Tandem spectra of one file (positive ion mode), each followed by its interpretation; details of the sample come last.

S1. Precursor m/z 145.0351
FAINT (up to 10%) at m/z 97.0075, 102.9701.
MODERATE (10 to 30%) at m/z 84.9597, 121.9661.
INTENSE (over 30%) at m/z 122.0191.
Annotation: No confident match or formula. RT = 113 s

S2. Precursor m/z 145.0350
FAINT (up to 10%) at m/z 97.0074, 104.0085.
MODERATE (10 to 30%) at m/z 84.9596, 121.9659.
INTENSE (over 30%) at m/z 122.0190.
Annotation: No annotation. RT = 124 s

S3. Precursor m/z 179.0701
FAINT (up to 10%) at m/z 56.9652, 58.0655, 91.0538 [C7H7+ (loss of C3H4O3)], 97.9912, 105.0698, 115.0540, 116.0021, 119.0488 [C8H7O+ (loss of C2H4O2)], 133.0649 [C9H9O+ (loss of CH2O2)], 137.0598 [C8H9O2+ (loss of C2H2O)], 151.0752 [C9H11O2+ (loss of CO)], 155.9744.
MODERATE (10 to 30%) at m/z 161.0596 [C10H9O2+ (loss of H2O)].
INTENSE (over 30%) at m/z 123.0439 [C7H7O2+ (loss of C3H4O)], 179.0702 [precursor].
Annotation: C10H11O3+; most likely C10H10O3 as [M+H]+. No structure assigned. RT = 133 s.
Possible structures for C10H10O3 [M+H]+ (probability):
  5,6-dihydroxy-2-methyl-2,3-dihydroinden-1-one, CC1Cc2cc(O)c(O)cc2C1=O: 18%
  3-(3,4-dihydroxyphenyl)-2-methylprop-2-enal, CC(C=O)=Cc1ccc(O)c(O)c1: 4%
  6,7-dihydroxy-3,4-dihydro-2H-naphthalen-1-one, O=C1CCCc2cc(O)c(O)cc21: 3%
  none of these: 75%

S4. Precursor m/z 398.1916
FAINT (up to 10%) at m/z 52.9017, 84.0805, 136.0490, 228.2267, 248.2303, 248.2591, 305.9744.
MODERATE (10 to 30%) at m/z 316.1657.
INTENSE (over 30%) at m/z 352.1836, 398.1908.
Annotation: No confident match or formula. RT = 135 s

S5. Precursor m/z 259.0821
FAINT (up to 10%) at m/z 55.8986, 89.9880, 91.9453, 102.1291, 170.0713 [C10H8N3+ (loss of C2H3NO3)], 214.0614 [C11H8N3O2+ (loss of CH3NO)].
MODERATE (10 to 30%) at m/z 188.0813 [C10H10N3O+ (loss of C2HNO2)], 232.0723 [C11H10N3O3+ (loss of HCN)].
INTENSE (over 30%) at m/z 259.0818 [precursor].
Annotation: C12H11N4O3+; most likely C12H10N4O3 as [M+H]+. No structure assigned. Likely class: Pteridines and derivatives. RT = 141 s.
Possible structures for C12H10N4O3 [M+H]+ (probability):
  8-methoxy-7-methyl-1H-benzo[g]pteridine-2,4-dione, COc1cc2nc3[nH]c(=O)[nH]c(=O)c3nc2cc1C: 9%
  11-hydroxylumichrome, Cc1cc2nc3[nH]c(=O)[nH]c(=O)c3nc2cc1CO: 7%
  none of these: 84%

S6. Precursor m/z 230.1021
FAINT (up to 10%) at m/z 83.0493 [C5H7O+ (loss of C5H9NO4)], 86.0968 [C5H12N+ (loss of C5H4O5)], 96.0805 [C6H10N+ (loss of C4H6O5)], 97.9550, 99.9751, 156.1017 [C8H14NO2+ (loss of C2H2O3)], 181.0673, 206.0765.
MODERATE (10 to 30%) at m/z 55.0548 [C4H7+ (loss of C6H9NO5)], 70.0653 [C4H8N+ (loss of C6H8O5)], 98.0237 [C4H4NO2+ (loss of C6H12O3)], 130.0499 [C5H8NO3+ (loss of C5H8O2)], 230.1020 [precursor].
INTENSE (over 30%) at m/z 101.0597 [C5H9O2+ (loss of C5H7NO3)], 124.0755 [C7H10NO+ (loss of C3H6O4)], 152.0705 [C8H10NO2+ (loss of C2H6O3)], 180.0650 [C9H10NO3+ (loss of CH6O2)].
Annotation: Ion formula probably C10H16NO5+. RT = 143 s.
Possible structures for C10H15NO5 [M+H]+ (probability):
  COC(=O)C=CC(=O)NC(C(=O)O)C(C)C: 16%
  none of these: 84%

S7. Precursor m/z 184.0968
FAINT (up to 10%) at m/z 86.0966, 96.0810, 122.0963 [C8H12N+ (loss of CH2O3)], 125.0793.
MODERATE (10 to 30%) at m/z 84.9597, 110.0601 [C6H8NO+ (loss of C3H6O2)], 138.0909 [C8H12NO+ (loss of CH2O2)], 166.0862 [C9H12NO2+ (loss of H2O)].
INTENSE (over 30%) at m/z 124.0754 [C7H10NO+ (loss of C2H4O2)], 184.0965 [precursor].
Annotation: The ion is C9H14NO3+. RT = 146 s

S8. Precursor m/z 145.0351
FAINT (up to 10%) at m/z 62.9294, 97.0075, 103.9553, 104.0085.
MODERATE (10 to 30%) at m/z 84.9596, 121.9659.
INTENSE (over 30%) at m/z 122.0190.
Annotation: Unknown. RT = 146 s

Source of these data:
Organism or sample type: Rattus
Instrument: Q Exactive
Preparation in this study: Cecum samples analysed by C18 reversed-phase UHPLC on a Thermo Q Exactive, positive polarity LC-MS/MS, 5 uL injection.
Material: cecum
Method: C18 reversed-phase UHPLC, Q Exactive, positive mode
Study: SEED - Rat Cecum
